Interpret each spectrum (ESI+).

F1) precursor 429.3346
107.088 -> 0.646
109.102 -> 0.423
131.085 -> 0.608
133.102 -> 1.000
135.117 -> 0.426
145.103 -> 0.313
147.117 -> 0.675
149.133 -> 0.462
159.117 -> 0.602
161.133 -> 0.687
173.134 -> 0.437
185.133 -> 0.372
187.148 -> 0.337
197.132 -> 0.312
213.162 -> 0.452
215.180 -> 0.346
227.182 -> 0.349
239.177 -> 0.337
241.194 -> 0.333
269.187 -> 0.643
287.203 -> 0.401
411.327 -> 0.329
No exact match. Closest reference: a known compound, CC(CCCO)C1CCC2C3CCC4=CC(=O)CCC4(C)C3CCC12C ([M+H-H2O]+ 341.2839), shifted by +88.0524 (+C4H8O2). That gives C28H45O3+. The formula is firmer than the structure. Retention 7.8 min.
Assigned peaks: 411.327 = C28H43O2+ | 241.194 = C18H25+ | 215.180 = C16H23+ | 187.148 = C14H19+ | 185.133 = C14H17+ | 173.134 = C13H17+ | 161.133 = C12H17+ | 159.117 = C12H15+ | 149.133 = C11H17+ | 147.117 = C11H15+ | 135.117 = C10H15+ | 133.102 = C10H13+ | 131.085 = C10H11+ | 109.102 = C8H13+

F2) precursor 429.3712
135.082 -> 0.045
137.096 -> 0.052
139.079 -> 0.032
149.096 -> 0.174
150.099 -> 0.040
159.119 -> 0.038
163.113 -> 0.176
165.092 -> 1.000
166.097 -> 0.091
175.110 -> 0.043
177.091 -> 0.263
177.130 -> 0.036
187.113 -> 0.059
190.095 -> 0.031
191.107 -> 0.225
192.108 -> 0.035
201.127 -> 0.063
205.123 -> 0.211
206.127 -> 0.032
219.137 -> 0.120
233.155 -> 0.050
The ion is C29H49O2+. Confidence 0.98. Retention 9.1 min.
Assigned peaks: 233.155 = C15H21O2+ | 219.137 = C14H19O2+ | 205.123 = C13H17O2+ | 201.127 = C14H17O+ | 191.107 = C12H15O2+ | 187.113 = C13H15O+ | 177.091 = C11H13O2+ | 165.092 = C10H13O2+ | 163.113 = C11H15O+ | 149.096 = C10H13O+ | 137.096 = C9H13O+

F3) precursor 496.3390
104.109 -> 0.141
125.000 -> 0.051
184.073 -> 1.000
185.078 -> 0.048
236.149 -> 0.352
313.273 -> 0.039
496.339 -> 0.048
The ion is C24H51NO7P+. Confidence 1.00. Retention 6.0 min.
Assigned peaks: 496.339 = C24H51NO7P+ precursor | 184.073 = C5H15NO4P+ | 125.000 = C2H6O4P+

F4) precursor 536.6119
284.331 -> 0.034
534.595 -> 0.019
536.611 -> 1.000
The ion is C37H78N+. Class: Organonitrogen compounds. Confidence 0.99. Retention 8.3 min.
Assigned peaks: 536.611 = C37H78N+ precursor | 284.331 = C19H42N+
Structure candidates, most likely first: heptadecyl-dimethyl-octadecylazanium, CCCCCCCCCCCCCCCCCC[N+](C)(C)CCCCCCCCCCCCCCCCC as [M]+ 0.30 | N-methyl-N-octadecyloctadecan-1-amine, CCCCCCCCCCCCCCCCCCN(C)CCCCCCCCCCCCCCCCCC as [M+H]+ 0.27 | not listed 0.43

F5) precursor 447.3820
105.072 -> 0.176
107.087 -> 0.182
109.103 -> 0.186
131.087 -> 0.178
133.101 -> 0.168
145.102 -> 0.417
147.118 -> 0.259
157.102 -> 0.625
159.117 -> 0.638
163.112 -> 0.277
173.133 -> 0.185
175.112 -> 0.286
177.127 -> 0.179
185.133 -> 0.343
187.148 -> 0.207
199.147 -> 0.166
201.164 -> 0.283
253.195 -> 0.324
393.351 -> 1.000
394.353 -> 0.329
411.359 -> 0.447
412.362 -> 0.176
C29H51O3+; most likely C29H50O3 as [M+H]+. No structure assigned. Confidence 0.98. Retention 8.7 min.
Assigned peaks: 393.351 = C29H45+ | 201.164 = C15H21+ | 199.147 = C15H19+ | 187.148 = C14H19+ | 185.133 = C14H17+ | 177.127 = C12H17O+ | 175.112 = C12H15O+ | 173.133 = C13H17+ | 163.112 = C11H15O+ | 159.117 = C12H15+ | 157.102 = C12H13+ | 145.102 = C11H13+ | 133.101 = C10H13+

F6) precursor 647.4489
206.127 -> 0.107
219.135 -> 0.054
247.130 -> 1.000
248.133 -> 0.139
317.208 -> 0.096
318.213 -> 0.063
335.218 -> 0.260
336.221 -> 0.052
The ion is C36H64NaO8+. Confidence 0.93. Retention 6.1 min.
Assigned peaks: 317.208 = C18H30NaO3+ | 247.130 = C13H20NaO3+ | 219.135 = C12H20NaO2+

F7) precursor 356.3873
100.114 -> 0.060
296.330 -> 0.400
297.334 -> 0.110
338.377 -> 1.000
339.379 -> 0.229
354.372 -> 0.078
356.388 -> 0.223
C23H50NO+; most likely C23H49NO as [M+H]+. No structure assigned. Confidence 0.94. Retention 7.1 min.
Assigned peaks: 356.388 = C23H50NO+ precursor | 338.377 = C23H48N+ | 296.330 = C20H42N+

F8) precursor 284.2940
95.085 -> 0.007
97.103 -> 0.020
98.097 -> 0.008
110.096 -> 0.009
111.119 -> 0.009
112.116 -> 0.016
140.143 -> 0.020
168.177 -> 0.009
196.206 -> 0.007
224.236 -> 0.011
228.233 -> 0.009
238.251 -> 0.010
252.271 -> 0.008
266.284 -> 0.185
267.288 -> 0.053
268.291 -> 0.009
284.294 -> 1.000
C18H38NO+; most likely C18H37NO as [M+H]+. No structure assigned. Confidence 0.96. Retention 8.5 min.
Assigned peaks: 284.294 = C18H38NO+ precursor | 266.284 = C18H36N+ | 228.233 = C14H30NO+ | 224.236 = C15H30N+ | 196.206 = C13H26N+ | 140.143 = C9H18N+ | 110.096 = C7H12N+ | 98.097 = C6H12N+
Structure candidates for C18H37NO [M+H]+, most likely first: N-octadecylidenehydroxylamine, CCCCCCCCCCCCCCCCCC=NO 0.32 | N-octadecan-2-ylidenehydroxylamine, CCCCCCCCCCCCCCCCC(C)=NO 0.13 | not listed 0.55

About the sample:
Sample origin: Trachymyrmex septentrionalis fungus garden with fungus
Acquired on: maXis
Sample metadata: method: C18 reverse phase, ESI positive, maXis Q-TOF; strain: JKS1884; material: fungus garden; extract: dichloromethane-methanol 2:1
Project: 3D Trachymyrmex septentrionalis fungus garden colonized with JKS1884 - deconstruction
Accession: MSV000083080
